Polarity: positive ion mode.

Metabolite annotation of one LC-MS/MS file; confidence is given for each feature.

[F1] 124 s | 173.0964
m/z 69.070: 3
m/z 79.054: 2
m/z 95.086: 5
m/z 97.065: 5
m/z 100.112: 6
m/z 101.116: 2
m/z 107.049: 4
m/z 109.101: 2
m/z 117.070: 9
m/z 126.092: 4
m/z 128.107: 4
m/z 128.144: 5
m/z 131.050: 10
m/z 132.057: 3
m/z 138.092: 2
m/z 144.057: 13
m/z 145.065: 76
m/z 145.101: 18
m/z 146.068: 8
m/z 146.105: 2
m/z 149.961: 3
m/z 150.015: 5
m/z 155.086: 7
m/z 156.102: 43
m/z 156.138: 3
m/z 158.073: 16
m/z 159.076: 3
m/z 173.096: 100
The ion is C12H13O+. Another ion of the same compound would help confirm this. Confidence 0.92.

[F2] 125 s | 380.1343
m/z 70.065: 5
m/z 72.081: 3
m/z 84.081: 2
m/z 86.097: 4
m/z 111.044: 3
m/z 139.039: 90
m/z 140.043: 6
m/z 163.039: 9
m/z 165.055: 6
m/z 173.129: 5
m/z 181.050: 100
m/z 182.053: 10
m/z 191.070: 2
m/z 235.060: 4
Assigned ions: 181.050 C9H9O4+, 139.039 C7H7O3+. Likely formula C18H18O8 ([M+NH4]+, ion C18H22NO8+). Confidence 0.99.

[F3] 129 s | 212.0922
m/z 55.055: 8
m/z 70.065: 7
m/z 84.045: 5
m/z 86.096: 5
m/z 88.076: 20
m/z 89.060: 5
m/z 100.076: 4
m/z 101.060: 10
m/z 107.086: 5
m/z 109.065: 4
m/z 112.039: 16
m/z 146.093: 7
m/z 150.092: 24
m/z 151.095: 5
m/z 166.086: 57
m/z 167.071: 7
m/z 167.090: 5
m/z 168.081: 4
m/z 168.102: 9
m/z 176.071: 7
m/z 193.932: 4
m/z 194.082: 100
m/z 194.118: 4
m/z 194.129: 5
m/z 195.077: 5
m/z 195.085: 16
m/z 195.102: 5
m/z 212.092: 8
Fragments: 194.082 C10H12NO3+, 166.086 C9H12NO2+, 150.092 C9H12NO+. Likely formula C10H13NO4 ([M+H]+, ion C10H14NO4+). Confidence 0.94.

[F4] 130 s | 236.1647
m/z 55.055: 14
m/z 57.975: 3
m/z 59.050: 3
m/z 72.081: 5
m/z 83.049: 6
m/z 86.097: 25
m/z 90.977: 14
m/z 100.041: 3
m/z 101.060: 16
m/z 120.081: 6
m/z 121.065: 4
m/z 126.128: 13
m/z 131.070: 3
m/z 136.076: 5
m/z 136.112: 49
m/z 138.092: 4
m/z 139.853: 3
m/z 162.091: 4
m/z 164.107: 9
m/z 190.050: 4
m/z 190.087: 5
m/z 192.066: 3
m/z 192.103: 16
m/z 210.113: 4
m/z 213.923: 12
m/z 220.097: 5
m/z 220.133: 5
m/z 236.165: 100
The ion is C14H22NO2+. Confidence 0.93.

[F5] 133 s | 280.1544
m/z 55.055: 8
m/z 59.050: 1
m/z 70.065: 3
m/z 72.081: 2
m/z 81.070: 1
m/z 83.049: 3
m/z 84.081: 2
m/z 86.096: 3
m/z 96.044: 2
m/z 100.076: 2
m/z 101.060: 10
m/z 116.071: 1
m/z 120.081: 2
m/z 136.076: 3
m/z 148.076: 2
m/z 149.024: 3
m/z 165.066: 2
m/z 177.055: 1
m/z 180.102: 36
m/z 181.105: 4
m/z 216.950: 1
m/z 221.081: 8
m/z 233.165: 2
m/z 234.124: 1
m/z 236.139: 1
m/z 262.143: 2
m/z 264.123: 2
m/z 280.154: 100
Assigned ions: 221.081 C12H13O4+, 180.102 C10H14NO2+, 101.060 C5H9O2+. Ion formula probably C15H22NO4+. Confidence 0.74.

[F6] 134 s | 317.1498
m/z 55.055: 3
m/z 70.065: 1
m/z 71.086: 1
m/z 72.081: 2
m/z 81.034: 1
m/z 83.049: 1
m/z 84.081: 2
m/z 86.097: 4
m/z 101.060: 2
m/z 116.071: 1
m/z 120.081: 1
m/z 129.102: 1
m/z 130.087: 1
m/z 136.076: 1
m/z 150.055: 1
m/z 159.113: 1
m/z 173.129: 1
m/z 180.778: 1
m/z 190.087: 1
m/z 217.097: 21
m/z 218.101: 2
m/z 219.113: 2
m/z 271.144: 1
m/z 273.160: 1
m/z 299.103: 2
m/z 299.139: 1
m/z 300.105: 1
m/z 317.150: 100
Peaks explained: 217.097 C12H13N2O2+, 86.097 C5H12N+, 55.055 C4H7+. Likely formula C17H20N2O4 ([M+H]+, ion C17H21N2O4+). Confidence 0.84.

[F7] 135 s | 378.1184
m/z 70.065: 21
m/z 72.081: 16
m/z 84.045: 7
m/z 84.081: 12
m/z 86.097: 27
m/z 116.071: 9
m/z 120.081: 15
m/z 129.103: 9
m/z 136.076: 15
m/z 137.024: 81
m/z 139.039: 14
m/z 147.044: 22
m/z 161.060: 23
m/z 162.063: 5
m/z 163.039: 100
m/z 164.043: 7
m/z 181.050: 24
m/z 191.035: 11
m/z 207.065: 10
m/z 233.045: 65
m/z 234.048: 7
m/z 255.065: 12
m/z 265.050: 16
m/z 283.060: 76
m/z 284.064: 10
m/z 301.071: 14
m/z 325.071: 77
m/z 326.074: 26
The ion is C18H20NO8+. Confidence 0.99.

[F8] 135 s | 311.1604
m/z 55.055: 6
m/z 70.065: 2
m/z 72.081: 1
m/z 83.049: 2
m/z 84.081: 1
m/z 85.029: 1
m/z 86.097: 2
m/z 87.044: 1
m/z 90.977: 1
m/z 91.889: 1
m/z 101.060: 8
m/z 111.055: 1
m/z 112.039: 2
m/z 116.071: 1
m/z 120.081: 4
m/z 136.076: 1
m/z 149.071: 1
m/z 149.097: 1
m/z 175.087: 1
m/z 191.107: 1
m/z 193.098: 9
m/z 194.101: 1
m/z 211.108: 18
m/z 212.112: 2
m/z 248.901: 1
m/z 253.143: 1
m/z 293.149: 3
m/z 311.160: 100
Assigned ions: 211.108 C10H15N2O3+, 193.098 C10H13N2O2+. Ion formula probably C15H23N2O5+. Confidence 0.68.
Possible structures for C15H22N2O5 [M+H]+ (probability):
  5-[[3-(4-carboxybutoxy)-2-pyridinyl]amino]pentanoic acid, O=C(O)CCCCNc1ncccc1OCCCCC(=O)O 31%
  O=C(O)CCCCN(CCCCC(=O)O)c1ncccc1O (in silico) 3%
  none of these 66%

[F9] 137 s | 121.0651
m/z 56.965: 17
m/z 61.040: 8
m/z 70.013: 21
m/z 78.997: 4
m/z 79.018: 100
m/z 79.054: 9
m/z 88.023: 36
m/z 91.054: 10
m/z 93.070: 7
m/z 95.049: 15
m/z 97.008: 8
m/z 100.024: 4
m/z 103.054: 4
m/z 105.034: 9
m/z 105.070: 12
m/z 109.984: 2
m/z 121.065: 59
Peaks explained: 105.034 C7H5O+, 95.049 C6H7O+, 93.070 C7H9+, 91.054 C7H7+, 79.054 C6H7+, 79.018 C5H3O+. The ion is C8H9O+. Confidence 1.00.

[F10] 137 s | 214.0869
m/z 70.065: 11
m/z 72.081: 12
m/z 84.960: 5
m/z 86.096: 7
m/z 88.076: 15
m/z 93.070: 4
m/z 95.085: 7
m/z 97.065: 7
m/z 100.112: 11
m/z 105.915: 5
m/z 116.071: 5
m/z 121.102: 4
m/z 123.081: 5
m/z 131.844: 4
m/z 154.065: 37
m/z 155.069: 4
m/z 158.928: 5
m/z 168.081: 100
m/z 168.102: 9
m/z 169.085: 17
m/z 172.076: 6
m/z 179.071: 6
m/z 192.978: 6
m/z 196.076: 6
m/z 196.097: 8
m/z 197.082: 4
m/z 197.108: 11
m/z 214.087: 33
Peaks explained: 196.076 C13H10NO+, 168.081 C12H10N+, 154.065 C11H8N+. The ion is C13H12NO2+. Confidence 0.99.

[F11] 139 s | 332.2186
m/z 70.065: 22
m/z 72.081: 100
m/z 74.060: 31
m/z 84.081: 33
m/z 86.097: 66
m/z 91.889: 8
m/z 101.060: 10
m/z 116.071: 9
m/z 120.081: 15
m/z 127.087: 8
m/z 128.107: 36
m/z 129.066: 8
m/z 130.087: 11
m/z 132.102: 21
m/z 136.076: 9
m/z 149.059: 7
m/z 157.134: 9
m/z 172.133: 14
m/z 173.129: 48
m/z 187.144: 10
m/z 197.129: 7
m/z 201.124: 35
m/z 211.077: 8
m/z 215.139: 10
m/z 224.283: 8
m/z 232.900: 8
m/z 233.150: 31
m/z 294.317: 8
Peaks explained: 201.124 C9H17N2O3+, 173.129 C8H17N2O2+, 128.107 C7H14NO+, 86.097 C5H12N+, 84.081 C5H10N+, 72.081 C4H10N+. Likely formula C15H29N3O5 ([M+H]+, ion C15H30N3O5+). Class: Polypeptides. Confidence 0.95.
Possible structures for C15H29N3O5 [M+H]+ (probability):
  Val-Thr-Leu, CC(C)CC(NC(=O)C(NC(=O)C(N)C(C)C)C(C)O)C(=O)O 12%
  Val-Thr-Ile, CCC(C)C(NC(=O)C(NC(=O)C(N)C(C)C)C(C)O)C(=O)O 5%
  none of these 83%

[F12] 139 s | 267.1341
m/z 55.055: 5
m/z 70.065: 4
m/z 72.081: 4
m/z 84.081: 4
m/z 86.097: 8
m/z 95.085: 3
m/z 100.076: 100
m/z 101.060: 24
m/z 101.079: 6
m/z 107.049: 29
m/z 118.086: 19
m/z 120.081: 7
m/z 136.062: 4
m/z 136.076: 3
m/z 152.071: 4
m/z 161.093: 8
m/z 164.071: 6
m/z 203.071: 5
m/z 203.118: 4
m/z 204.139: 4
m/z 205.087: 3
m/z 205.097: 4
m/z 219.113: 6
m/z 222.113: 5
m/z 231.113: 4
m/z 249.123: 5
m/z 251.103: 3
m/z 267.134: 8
Peaks explained: 161.093 C6H13N2O3+, 118.086 C5H12NO2+, 107.049 C7H7O+, 101.060 C5H9O2+, 100.076 C5H10NO+, 86.097 C5H12N+. Likely formula C13H18N2O4 ([M+H]+, ion C13H19N2O4+). Confidence 0.91.

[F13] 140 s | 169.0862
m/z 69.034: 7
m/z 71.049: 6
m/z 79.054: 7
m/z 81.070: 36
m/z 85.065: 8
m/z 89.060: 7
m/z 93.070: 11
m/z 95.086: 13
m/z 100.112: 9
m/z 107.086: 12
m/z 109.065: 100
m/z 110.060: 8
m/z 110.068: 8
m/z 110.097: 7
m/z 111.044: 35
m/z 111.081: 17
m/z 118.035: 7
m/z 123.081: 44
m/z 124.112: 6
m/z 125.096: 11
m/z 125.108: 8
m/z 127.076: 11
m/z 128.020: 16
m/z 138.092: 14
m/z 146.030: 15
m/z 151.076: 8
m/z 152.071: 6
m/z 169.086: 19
Fragments: 123.081 C8H11O+, 111.044 C6H7O2+, 109.065 C7H9O+, 81.070 C6H9+. The ion is C9H13O3+. Confidence 1.00.

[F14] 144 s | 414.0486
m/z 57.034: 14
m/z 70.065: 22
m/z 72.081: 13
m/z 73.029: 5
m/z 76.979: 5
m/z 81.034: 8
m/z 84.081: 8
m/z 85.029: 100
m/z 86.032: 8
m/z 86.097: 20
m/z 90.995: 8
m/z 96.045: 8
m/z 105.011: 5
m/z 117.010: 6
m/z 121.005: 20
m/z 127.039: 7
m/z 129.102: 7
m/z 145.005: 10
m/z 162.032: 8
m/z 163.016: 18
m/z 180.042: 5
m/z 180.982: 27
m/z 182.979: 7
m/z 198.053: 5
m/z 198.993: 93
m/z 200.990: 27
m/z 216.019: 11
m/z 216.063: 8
Fragments: 198.993 C6H9Cl2O3+, 180.982 C6H7Cl2O2+, 163.016 C6H8ClO3+, 121.005 C4H6ClO2+, 85.029 C4H5O2+, 57.034 C3H5O+. The ion is C12H23Cl3NO8+. Class: Organooxygen compounds. Confidence 1.00.

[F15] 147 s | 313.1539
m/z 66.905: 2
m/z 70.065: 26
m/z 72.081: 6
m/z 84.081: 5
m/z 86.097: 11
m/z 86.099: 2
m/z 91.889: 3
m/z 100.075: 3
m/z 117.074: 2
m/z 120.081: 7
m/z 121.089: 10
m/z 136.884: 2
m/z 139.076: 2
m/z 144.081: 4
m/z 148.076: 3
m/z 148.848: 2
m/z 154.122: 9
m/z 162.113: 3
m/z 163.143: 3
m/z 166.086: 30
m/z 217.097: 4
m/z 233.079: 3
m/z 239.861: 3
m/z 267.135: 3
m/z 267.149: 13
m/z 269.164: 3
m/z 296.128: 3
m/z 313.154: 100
Main product ions: 166.086 C9H12NO2+, 70.065 C4H8N+. Likely formula C18H20N2O3 ([M+H]+, ion C18H21N2O3+). Class: Carboxylic acids and derivatives. Confidence 0.93.
Possible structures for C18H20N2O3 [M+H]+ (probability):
  Phe-Phe, NC(Cc1ccccc1)C(=O)NC(Cc1ccccc1)C(=O)O 14%
  none of these 86%

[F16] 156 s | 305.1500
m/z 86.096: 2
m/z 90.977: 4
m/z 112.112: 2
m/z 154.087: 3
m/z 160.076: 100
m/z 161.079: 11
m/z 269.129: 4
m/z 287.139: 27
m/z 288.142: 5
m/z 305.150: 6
Main product ions: 287.139 C16H19N2O3+, 160.076 C10H10NO+. Likely formula C16H20N2O4 ([M+H]+, ion C16H21N2O4+). Class: Indoles and derivatives. Confidence 1.00.
Possible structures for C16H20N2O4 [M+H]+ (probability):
  O=C(O)CCCCC(=O)NCCc1c[nH]c2ccc(O)cc12 (in silico) 20%
  none of these 80%

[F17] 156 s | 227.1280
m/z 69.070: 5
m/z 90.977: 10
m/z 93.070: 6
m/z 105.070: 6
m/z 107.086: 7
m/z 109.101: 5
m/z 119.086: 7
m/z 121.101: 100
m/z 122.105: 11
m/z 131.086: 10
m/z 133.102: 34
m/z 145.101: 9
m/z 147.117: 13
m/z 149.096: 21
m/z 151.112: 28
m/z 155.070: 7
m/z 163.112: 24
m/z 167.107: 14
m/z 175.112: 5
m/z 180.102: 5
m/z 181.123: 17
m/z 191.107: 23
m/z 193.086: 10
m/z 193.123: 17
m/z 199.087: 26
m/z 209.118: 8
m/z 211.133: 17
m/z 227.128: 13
Assigned ions: 151.112 C10H15O+, 133.102 C10H13+, 121.101 C9H13+. The ion is C12H19O4+. Confidence 1.00.

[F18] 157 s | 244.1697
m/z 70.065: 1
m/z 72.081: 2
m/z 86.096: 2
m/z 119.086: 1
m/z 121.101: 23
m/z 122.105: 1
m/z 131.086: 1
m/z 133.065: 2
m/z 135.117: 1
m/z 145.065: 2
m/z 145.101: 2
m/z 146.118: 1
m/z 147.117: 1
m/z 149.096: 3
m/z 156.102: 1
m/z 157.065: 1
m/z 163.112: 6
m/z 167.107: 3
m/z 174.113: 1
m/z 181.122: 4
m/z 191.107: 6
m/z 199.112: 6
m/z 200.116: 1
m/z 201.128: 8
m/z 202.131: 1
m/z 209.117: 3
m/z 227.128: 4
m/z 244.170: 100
Main product ions: 201.128 C14H17O+, 199.112 C14H15O+, 163.112 C11H15O+, 121.101 C9H13+. Likely formula C16H21NO ([M+H]+, ion C16H22NO+). Confidence 1.00.
Possible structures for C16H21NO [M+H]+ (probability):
  3-Hydroxymorphinan, Oc1ccc2c(c1)C13CCCCC1C(C2)NCC3 14%
  O=C1CC=CC2=C1CC1NCCC23CCCCC13 7%
  Oc1ccc2c(c1)C13CCCCC1(CCN3)CC2 4%
  Oc1ccc2c(c1)C13CCCCC1C(CCN3)C2 3%
  none of these 72%

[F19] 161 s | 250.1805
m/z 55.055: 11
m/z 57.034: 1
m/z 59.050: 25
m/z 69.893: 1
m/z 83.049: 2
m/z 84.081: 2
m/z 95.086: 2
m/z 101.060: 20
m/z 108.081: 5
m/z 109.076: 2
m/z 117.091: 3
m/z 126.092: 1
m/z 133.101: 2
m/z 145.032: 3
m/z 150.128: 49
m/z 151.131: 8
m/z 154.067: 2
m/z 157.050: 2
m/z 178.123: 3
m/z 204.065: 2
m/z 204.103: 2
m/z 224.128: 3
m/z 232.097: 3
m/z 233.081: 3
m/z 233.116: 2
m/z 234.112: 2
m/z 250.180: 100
The ion is C15H24NO2+. Confidence 1.00.

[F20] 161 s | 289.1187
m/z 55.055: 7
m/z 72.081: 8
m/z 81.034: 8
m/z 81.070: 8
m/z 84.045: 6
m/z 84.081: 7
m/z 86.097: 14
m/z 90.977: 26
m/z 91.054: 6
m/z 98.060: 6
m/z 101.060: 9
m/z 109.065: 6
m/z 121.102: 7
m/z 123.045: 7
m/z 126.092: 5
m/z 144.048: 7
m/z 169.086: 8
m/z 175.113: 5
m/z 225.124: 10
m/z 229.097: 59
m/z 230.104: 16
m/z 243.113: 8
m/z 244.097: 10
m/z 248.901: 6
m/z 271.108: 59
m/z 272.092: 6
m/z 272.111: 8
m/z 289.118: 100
Peaks explained: 271.108 C15H15N2O3+, 244.097 C14H14NO3+, 243.113 C14H15N2O2+, 229.097 C13H13N2O2+, 101.060 C5H9O2+, 86.097 C5H12N+. The ion is C15H17N2O4+. Confidence 0.99.

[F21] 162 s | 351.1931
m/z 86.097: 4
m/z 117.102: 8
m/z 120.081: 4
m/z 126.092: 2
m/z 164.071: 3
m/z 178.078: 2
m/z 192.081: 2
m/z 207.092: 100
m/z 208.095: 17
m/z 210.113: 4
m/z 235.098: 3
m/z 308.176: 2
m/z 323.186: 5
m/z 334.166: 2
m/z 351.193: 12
Main product ions: 235.098 C14H11N4+, 207.092 C14H11N2+, 192.081 C14H10N+, 117.102 C5H13N2O+. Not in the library, but it fragments like Pratosartan (CCCc1nc2c(n1Cc1ccc(-c3ccccc3-c3nn[nH]n3)cc1)C(=O)CCCC2) offset by -76.0313 = -C6H4. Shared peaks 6, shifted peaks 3. Likely C19H22N6O, observed as [M+H]+. Treat the relationship as a lead only.

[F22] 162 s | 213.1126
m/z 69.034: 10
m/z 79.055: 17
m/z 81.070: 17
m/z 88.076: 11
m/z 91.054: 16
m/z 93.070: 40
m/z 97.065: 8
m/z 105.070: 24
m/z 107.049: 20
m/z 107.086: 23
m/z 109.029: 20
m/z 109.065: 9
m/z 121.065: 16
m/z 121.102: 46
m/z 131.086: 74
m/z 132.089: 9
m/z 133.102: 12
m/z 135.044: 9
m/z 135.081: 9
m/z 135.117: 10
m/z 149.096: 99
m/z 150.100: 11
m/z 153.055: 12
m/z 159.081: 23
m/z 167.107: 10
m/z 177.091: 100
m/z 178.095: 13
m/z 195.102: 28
Peaks explained: 177.091 C11H13O2+, 149.096 C10H13O+. The ion is C11H17O4+. Confidence 1.00.
